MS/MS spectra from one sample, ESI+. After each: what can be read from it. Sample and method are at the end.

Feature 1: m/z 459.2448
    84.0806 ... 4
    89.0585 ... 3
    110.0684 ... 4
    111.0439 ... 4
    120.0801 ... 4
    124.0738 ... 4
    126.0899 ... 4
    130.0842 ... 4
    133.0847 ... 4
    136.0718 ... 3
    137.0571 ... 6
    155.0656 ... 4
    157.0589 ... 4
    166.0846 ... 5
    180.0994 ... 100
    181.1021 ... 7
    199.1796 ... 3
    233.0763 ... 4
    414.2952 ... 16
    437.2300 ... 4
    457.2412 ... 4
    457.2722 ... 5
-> Unknown. Elutes at 256 s.

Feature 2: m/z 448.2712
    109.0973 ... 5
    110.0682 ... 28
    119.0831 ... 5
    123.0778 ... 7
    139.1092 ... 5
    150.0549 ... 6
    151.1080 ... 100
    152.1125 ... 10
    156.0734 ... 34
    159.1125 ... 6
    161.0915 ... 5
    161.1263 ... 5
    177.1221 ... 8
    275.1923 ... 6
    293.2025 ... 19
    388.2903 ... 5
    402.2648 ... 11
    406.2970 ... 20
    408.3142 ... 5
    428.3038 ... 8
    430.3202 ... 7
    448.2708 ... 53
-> No annotation. Elutes at 297 s.

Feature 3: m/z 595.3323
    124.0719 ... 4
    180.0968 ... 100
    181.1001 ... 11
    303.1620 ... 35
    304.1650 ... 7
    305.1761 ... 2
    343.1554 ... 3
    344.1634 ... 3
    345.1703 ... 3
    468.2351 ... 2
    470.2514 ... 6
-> Unknown. Elutes at 347 s.

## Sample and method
Sample origin: Homo sapiens
Acquired on: maXis
Preparation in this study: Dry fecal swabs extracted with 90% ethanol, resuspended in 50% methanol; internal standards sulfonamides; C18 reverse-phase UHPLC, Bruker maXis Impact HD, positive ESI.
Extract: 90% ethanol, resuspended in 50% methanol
Material: feces (swab extract)
Method: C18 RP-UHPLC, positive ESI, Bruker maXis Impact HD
Dataset: feeding study
MassIVE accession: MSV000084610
